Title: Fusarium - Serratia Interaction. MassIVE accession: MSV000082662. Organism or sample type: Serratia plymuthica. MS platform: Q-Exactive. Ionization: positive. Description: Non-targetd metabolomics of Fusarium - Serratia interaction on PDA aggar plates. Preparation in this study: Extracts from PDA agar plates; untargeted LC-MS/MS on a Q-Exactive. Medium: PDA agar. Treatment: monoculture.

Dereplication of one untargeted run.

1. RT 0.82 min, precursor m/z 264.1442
[86.0602, 9] [86.0965, 17](C5H12N+) [87.0441, 21](C4H7O2+) [98.0964, 7](C6H12N+) [118.0862, 29] [128.0707, 7] [131.0577, 9] [140.1071, 7](C8H14NO+) [144.1019, 41](C7H14NO2+) [146.0812, 10] [182.1176, 33](C10H16NO2+) [186.1123, 10](C9H16NO3+) [200.1281, 92](C10H18NO3+) [204.1232, 7] [218.1388, 100](C10H20NO4+) [228.1231, 63](C11H18NO4+) [246.1335, 71](C11H20NO5+) [264.1444, 63](C11H22NO6+ (precursor))
ID: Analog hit: a known compound | CC(C)CC(NC(C=O)C(O)C(O)C(O)CO)C(=O)O | [M+H]+ | delta -30.0106 | -CH2O. (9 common, 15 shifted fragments) Likely C11H21NO6, observed as [M+H]+. The scaffold is a hypothesis.

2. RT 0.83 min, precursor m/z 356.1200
[83.0492, 8](C5H7O+) [85.0285, 9](C4H5O2+) [97.0284, 9](C5H5O2+) [99.0441, 6](C5H7O2+) [111.0440, 37](C6H7O2+) [115.0391, 5](C5H7O3+) [127.0390, 13](C6H7O3+) [129.0181, 5](C5H5O4+) [129.0546, 100](C6H9O3+) [141.0549, 5](C7H9O3+) [145.0493, 6](C6H9O4+) [157.0132, 19](C6H5O5+) [159.0651, 6](C7H11O4+) [183.0657, 6](C9H11O4+) [257.0657, 7](C11H13O7+) [267.0500, 5](C12H11O7+) [285.0603, 28](C12H13O8+) [303.0710, 21](C12H15O9+)
ID: Likely formula C12H18O11 ([M+NH4]+, ion C12H22NO11+). (p = 0.99)

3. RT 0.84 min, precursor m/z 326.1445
[83.0493, 4] [85.0285, 10](C4H5O2+) [97.0284, 6](C5H5O2+) [99.0441, 3] [111.0441, 9](C6H7O2+) [127.0390, 10](C6H7O3+) [129.0546, 100](C6H9O3+) [145.0496, 10](C6H9O4+) [273.0966, 5](C12H17O7+) [291.1070, 3](C12H19O8+)
ID: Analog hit: Palatinose | O=C(CO)C(O)C(O)C(O)COC1OC(CO)C(O)C(O)C1O | [M+NH4]+ | delta -34.0055 | -H2O2. (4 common, 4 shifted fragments) So [M+NH4]+ of C12H20O9. The formula is firmer than the structure.

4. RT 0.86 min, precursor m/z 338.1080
[85.0285, 43](C4H5O2+) [97.0285, 22](C5H5O2+) [109.0284, 14](C6H5O2+) [111.0440, 45](C6H7O2+) [123.0077, 10] [127.0390, 46](C6H7O3+) [129.0546, 100](C6H9O3+) [141.0182, 72](C6H5O4+) [145.0495, 27](C6H9O4+) [157.0133, 23](C6H5O5+) [159.0289, 46](C6H7O5+) [175.0238, 9](C6H7O6+) [183.0653, 8](C9H11O4+) [213.0395, 12](C9H9O6+) [257.0657, 8](C11H13O7+) [267.0497, 15](C12H11O7+) [285.0603, 44](C12H13O8+) [303.0707, 33](C12H15O9+)
ID: Composition C12H20NO10+; not identified further. (p = 0.99)

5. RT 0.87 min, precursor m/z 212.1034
[125.0709, 5](C6H9N2O+) [138.1025, 4](C7H12N3+) [153.0659, 2](C7H9N2O2+) [166.0975, 50](C8H12N3O+) [184.1080, 7](C8H14N3O2+) [195.0763, 17](C9H11N2O3+) [212.1031, 100](C9H14N3O3+ (precursor))
ID: Likely formula C9H13N3O3 ([M+H]+, ion C9H14N3O3+). Likely class: Carboxylic acids and derivatives. (p = 0.72)

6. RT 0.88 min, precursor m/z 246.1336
[118.0862, 4] [122.0963, 4](C8H12N+) [182.1175, 30](C10H16NO2+) [200.1280, 100](C10H18NO3+) [228.1231, 9](C11H18NO4+) [246.1335, 32](C11H20NO5+ (precursor))
ID: Composition C11H20NO5+; not identified further. Likely class: Carboxylic acids and derivatives. (p = 1.00)

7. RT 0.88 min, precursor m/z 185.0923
[84.9598, 1] [95.0491, 1](C6H7O+) [98.0601, 5](C5H8NO+) [107.0605, 1] [121.0761, 1] [123.0441, 1] [125.0709, 8](C6H9N2O+) [137.0709, 7](C7H9N2O+) [139.0865, 11](C7H11N2O+) [149.0709, 3](C8H9N2O+) [157.0972, 35](C7H13N2O2+) [167.0816, 12](C8H11N2O2+) [185.0921, 100](C8H13N2O3+ (precursor))
ID: Composition C8H13N2O3+; not identified further. (p = 0.99)

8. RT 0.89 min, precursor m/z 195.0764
[87.0441, 5](C4H7O2+) [101.0598, 4](C5H9O2+) [109.0761, 4](C6H9N2+) [125.0710, 91](C6H9N2O+) [153.0659, 20](C7H9N2O2+) [195.0762, 100](C9H11N2O3+ (precursor))
ID: Composition C9H11N2O3+; not identified further. (p = 0.98)

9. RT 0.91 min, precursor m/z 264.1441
[86.0601, 9](C4H8NO+) [86.0965, 14](C5H12N+) [87.0441, 18](C4H7O2+) [88.0394, 8](C3H6NO2+) [98.0963, 7](C6H12N+) [118.0862, 28](C5H12NO2+) [128.0706, 7](C6H10NO2+) [131.0576, 9] [138.0914, 7](C8H12NO+) [144.1019, 41](C7H14NO2+) [146.0812, 9](C6H12NO3+) [182.1176, 24](C10H16NO2+) [200.1280, 80](C10H18NO3+) [204.1232, 8](C9H18NO4+) [218.1388, 100](C10H20NO4+) [228.1231, 58](C11H18NO4+) [246.1335, 61](C11H20NO5+) [264.1447, 54](C11H22NO6+ (precursor))
ID: Likely formula C11H21NO6 ([M+H]+, ion C11H22NO6+). Likely class: Carboxylic acids and derivatives. (p = 0.96).
Possible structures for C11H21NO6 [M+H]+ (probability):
  CC(C)CC(NCC(=O)C(O)C(O)CO)C(=O)O: 0.27
  something else: 0.73

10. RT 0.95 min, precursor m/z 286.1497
[85.0285, 13](C4H5O2+) [97.0284, 7](C5H5O2+) [103.0389, 4] [115.0389, 36](C5H7O3+) [125.0232, 6](C6H5O3+) [133.0495, 100](C5H9O4+) [179.0550, 40] [251.1125, 32](C10H19O7+)
ID: Likely formula C10H20O8 ([M+NH4]+, ion C10H24NO8+). (p = 0.97)

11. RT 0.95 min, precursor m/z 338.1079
[83.0492, 7](C5H7O+) [85.0285, 25](C4H5O2+) [97.0284, 10](C5H5O2+) [111.0440, 47](C6H7O2+) [127.0390, 21](C6H7O3+) [129.0183, 7](C5H5O4+) [129.0546, 100](C6H9O3+) [141.0182, 34](C6H5O4+) [145.0495, 14](C6H9O4+) [157.0132, 26](C6H5O5+) [159.0288, 17](C6H7O5+) [175.0238, 8](C6H7O6+) [183.0652, 10](C9H11O4+) [239.0553, 6](C11H11O6+) [257.0656, 6](C11H13O7+) [267.0497, 10](C12H11O7+) [285.0602, 36](C12H13O8+) [303.0706, 30](C12H15O9+)
ID: Composition C12H20NO10+; not identified further. (p = 0.99)

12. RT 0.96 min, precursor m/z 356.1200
[83.0493, 6](C5H7O+) [85.0286, 7](C4H5O2+) [97.0284, 8](C5H5O2+) [99.0441, 7](C5H7O2+) [111.0441, 33](C6H7O2+) [127.0389, 14](C6H7O3+) [129.0180, 5](C5H5O4+) [129.0546, 100](C6H9O3+) [145.0497, 8](C6H9O4+) [157.0132, 24](C6H5O5+) [183.0652, 6](C9H11O4+) [243.0494, 5](C10H11O7+) [257.0659, 8](C11H13O7+) [267.0501, 8](C12H11O7+) [285.0602, 34](C12H13O8+) [289.0916, 6] [303.0705, 21](C12H15O9+) [321.0819, 5](C12H17O10+)
ID: Likely formula C12H18O11 ([M+NH4]+, ion C12H22NO11+). (p = 0.99)

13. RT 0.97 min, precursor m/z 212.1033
[125.0709, 8](C6H9N2O+) [138.1025, 4](C7H12N3+) [153.0658, 3](C7H9N2O2+) [166.0975, 53](C8H12N3O+) [184.1080, 7](C8H14N3O2+) [195.0763, 26](C9H11N2O3+) [212.1031, 100](C9H14N3O3+ (precursor))
ID: Likely formula C9H13N3O3 ([M+H]+, ion C9H14N3O3+). Likely class: Carboxylic acids and derivatives. (p = 0.72)

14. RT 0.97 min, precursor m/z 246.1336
[118.0863, 6](C5H12NO2+) [122.0965, 5](C8H12N+) [164.1072, 3] [182.1176, 28](C10H16NO2+) [200.1281, 100](C10H18NO3+) [228.1232, 9](C11H18NO4+) [246.1336, 36](C11H20NO5+ (precursor))
ID: Composition C11H20NO5+; not identified further. Likely class: Carboxylic acids and derivatives. (p = 1.00)

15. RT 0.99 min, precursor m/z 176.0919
[83.0493, 100](C5H7O+) [84.0445, 62](C4H6NO+) [86.0601, 20](C4H8NO+) [88.0394, 15](C3H6NO2+) [98.0601, 52](C5H8NO+) [102.0550, 90](C4H8NO2+) [112.0757, 7](C6H10NO+) [113.0598, 5](C6H9O2+) [116.0706, 83](C5H10NO2+) [118.0862, 8](C5H12NO2+) [126.0549, 18](C6H8NO2+) [130.0863, 38](C6H12NO2+) [134.0811, 42](C5H12NO3+) [140.0707, 8](C7H10NO2+) [144.0655, 61](C6H10NO3+) [158.0813, 74](C7H12NO3+) [159.0653, 10](C7H11O4+) [176.0919, 11](C7H14NO4+ (precursor))
ID: Composition C7H14NO4+; not identified further. (p = 1.00)

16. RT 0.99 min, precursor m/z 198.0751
[82.0653, 6](C5H8N+) [84.0809, 100](C5H10N+) [85.0285, 11](C4H5O2+) [110.0601, 37](C6H8NO+) [120.0444, 3] [127.0391, 4](C6H7O3+) [138.0550, 7](C7H8NO2+) [142.0864, 11](C7H12NO2+) [145.0494, 6](C6H9O4+) [148.0393, 7](C8H6NO2+) [152.0707, 5](C8H10NO2+) [170.0813, 7](C8H12NO3+) [180.0656, 22](C9H10NO3+) [198.0755, 76](C9H12NO4+ (precursor))
ID: Composition C9H12NO4+; not identified further. (p = 0.91)

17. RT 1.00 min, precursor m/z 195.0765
[125.0709, 100](C6H9N2O+) [153.0659, 20](C7H9N2O2+) [195.0762, 87](C9H11N2O3+ (precursor))
ID: Composition C9H11N2O3+; not identified further. (p = 0.98)

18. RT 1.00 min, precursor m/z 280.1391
[84.0444, 6](C4H6NO+) [87.0441, 15](C4H7O2+) [98.0600, 11](C5H8NO+) [101.0598, 100](C5H9O2+) [116.0708, 6](C5H10NO2+) [144.0653, 11](C6H10NO3+) [170.0813, 6](C8H12NO3+) [184.0969, 14](C9H14NO3+) [198.0762, 9](C9H12NO4+) [198.1128, 6](C10H16NO3+) [202.1073, 16](C9H16NO4+) [212.0916, 13](C10H14NO4+) [226.1077, 16](C11H16NO4+) [230.1024, 84](C10H16NO5+) [244.1180, 13](C11H18NO5+) [248.1128, 30](C10H18NO6+) [262.1285, 52](C11H20NO6+) [280.1409, 12](C11H22NO7+ (precursor))
ID: Likely formula C11H21NO7 ([M+H]+, ion C11H22NO7+). (p = 0.99)

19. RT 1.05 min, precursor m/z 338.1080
[83.0493, 6](C5H7O+) [85.0285, 9](C4H5O2+) [97.0284, 4](C5H5O2+) [111.0441, 48](C6H7O2+) [127.0389, 7](C6H7O3+) [129.0183, 6](C5H5O4+) [129.0546, 100](C6H9O3+) [141.0183, 13](C6H5O4+) [157.0133, 24](C6H5O5+) [159.0288, 5](C6H7O5+) [175.0237, 6](C6H7O6+) [183.0653, 9](C9H11O4+) [239.0552, 6](C11H11O6+) [243.0495, 5](C10H11O7+) [257.0656, 8](C11H13O7+) [267.0499, 8](C12H11O7+) [285.0602, 32](C12H13O8+) [303.0707, 23](C12H15O9+)
ID: Composition C12H20NO10+; not identified further. (p = 1.00)

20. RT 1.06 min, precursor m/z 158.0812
[83.0493, 11](C5H7O+) [88.0394, 12](C3H6NO2+) [88.0758, 4] [98.0601, 83](C5H8NO+) [99.0442, 4] [102.0550, 77](C4H8NO2+) [111.9685, 4] [112.0757, 15](C6H10NO+) [116.0706, 100](C5H10NO2+) [126.0550, 5](C6H8NO2+) [130.0862, 10](C6H12NO2+) [140.0705, 12](C7H10NO2+) [158.0813, 54](C7H12NO3+ (precursor))
ID: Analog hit: N-acetyl-dl-glutamic acid | CC(=O)NC(CCC(=O)O)C(=O)O | [M+H]+ | delta -31.9898 | -O2. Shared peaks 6, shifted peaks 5. Ion C7H12NO3+, neutral C7H11NO3. The formula is firmer than the structure.

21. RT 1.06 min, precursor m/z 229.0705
[83.0129, 11](C4H3O2+) [85.0285, 5](C4H5O2+) [101.0234, 16](C4H5O3+) [101.0598, 6](C5H9O2+) [111.0076, 8](C5H3O3+) [115.0027, 17](C4H3O4+) [117.0544, 7](C5H9O3+) [125.0598, 10](C7H9O2+) [129.0182, 44](C5H5O4+) [139.0026, 21] [143.0704, 13](C7H11O3+) [145.0130, 5](C5H5O5+) [157.0133, 24](C6H5O5+) [169.0496, 100](C8H9O4+) [175.0238, 5](C6H7O6+) [183.0646, 9](C9H11O4+) [199.0601, 60](C9H11O5+) [229.0701, 32](C10H13O6+ (precursor))
ID: Best ion formula, uncertain: C10H13O6+. This ion alone may not settle the call. (p = 0.50)

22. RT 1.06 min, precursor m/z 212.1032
[125.0709, 9](C6H9N2O+) [138.1025, 4](C7H12N3+) [153.0659, 3](C7H9N2O2+) [166.0975, 52](C8H12N3O+) [184.1080, 7](C8H14N3O2+) [195.0763, 32](C9H11N2O3+) [212.1030, 100](C9H14N3O3+ (precursor))
ID: Likely formula C9H13N3O3 ([M+H]+, ion C9H14N3O3+). Likely class: Carboxylic acids and derivatives. (p = 0.72)

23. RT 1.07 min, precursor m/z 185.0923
[84.9599, 1] [98.0600, 4](C5H8NO+) [125.0710, 8](C6H9N2O+) [137.0709, 6](C7H9N2O+) [139.0865, 10](C7H11N2O+) [149.0709, 2](C8H9N2O+) [157.0973, 36](C7H13N2O2+) [159.0323, 1] [167.0816, 10](C8H11N2O2+) [185.0922, 100](C8H13N2O3+ (precursor))
ID: Composition C8H13N2O3+; not identified further. (p = 0.99)

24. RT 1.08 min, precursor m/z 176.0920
[80.0497, 6](C5H6N+) [83.0493, 100](C5H7O+) [84.0445, 15](C4H6NO+) [86.0602, 26](C4H8NO+) [88.0394, 16](C3H6NO2+) [98.0601, 52](C5H8NO+) [102.0550, 79](C4H8NO2+) [106.0499, 12](C3H8NO3+) [112.0757, 7](C6H10NO+) [113.0598, 7](C6H9O2+) [116.0706, 45](C5H10NO2+) [118.0862, 13](C5H12NO2+) [126.0550, 14](C6H8NO2+) [130.0863, 39](C6H12NO2+) [134.0811, 42](C5H12NO3+) [140.0706, 8](C7H10NO2+) [144.0656, 42](C6H10NO3+) [158.0813, 71](C7H12NO3+)
ID: Likely formula C7H13NO4 ([M+H]+, ion C7H14NO4+). (p = 0.88)

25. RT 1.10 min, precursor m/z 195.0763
[125.0709, 100](C6H9N2O+) [153.0659, 21](C7H9N2O2+) [195.0763, 86](C9H11N2O3+ (precursor))
ID: Composition C9H11N2O3+; not identified further. (p = 0.98)

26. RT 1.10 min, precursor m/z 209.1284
[87.0442, 100](C4H7O2+) [123.0917, 89](C7H11N2+) [209.1285, 91](C11H17N2O2+ (precursor))
ID: Composition C11H17N2O2+; not identified further. (p = 0.99).
Possible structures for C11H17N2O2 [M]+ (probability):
  CC(=O)OCC[n+]1ccc(N(C)C)cc1 (in silico): 0.13
  CN(C)c1cc[n+](CCCC(=O)O)cc1 (in silico): 0.03
  something else: 0.84

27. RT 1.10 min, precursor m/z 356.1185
[83.0492, 7](C5H7O+) [85.0286, 8](C4H5O2+) [97.0286, 7](C5H5O2+) [99.0441, 10](C5H7O2+) [111.0441, 28](C6H7O2+) [127.0391, 15](C6H7O3+) [129.0184, 5](C5H5O4+) [129.0546, 100](C6H9O3+) [141.0545, 9](C7H9O3+) [145.0496, 9](C6H9O4+) [157.0133, 17](C6H5O5+) [159.0654, 13](C7H11O4+) [183.0652, 8](C9H11O4+) [239.0548, 5](C11H11O6+) [257.0656, 7](C11H13O7+) [285.0602, 25](C12H13O8+) [289.0918, 7] [303.0713, 20](C12H15O9+)
ID: Likely formula C12H18O11 ([M+NH4]+, ion C12H22NO11+). (p = 0.99)

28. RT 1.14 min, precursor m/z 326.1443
[83.0493, 3] [85.0285, 11](C4H5O2+) [97.0284, 5](C5H5O2+) [111.0441, 9](C6H7O2+) [113.0597, 4] [127.0390, 9](C6H7O3+) [129.0546, 100](C6H9O3+) [145.0495, 10](C6H9O4+) [273.0965, 6](C12H17O7+) [291.1069, 6](C12H19O8+)
ID: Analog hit: Palatinose | O=C(CO)C(O)C(O)C(O)COC1OC(CO)C(O)C(O)C1O | [M+NH4]+ | delta -34.0055 | -H2O2. 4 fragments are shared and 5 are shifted. So [M+NH4]+ of C12H20O9. The link is tentative.

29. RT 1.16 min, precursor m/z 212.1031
[125.0709, 6](C6H9N2O+) [138.1025, 4](C7H12N3+) [153.0658, 2](C7H9N2O2+) [166.0975, 51](C8H12N3O+) [184.1080, 7](C8H14N3O2+) [195.0763, 22](C9H11N2O3+) [212.1030, 100](C9H14N3O3+ (precursor))
ID: Likely formula C9H13N3O3 ([M+H]+, ion C9H14N3O3+). Likely class: Carboxylic acids and derivatives. (p = 0.72)
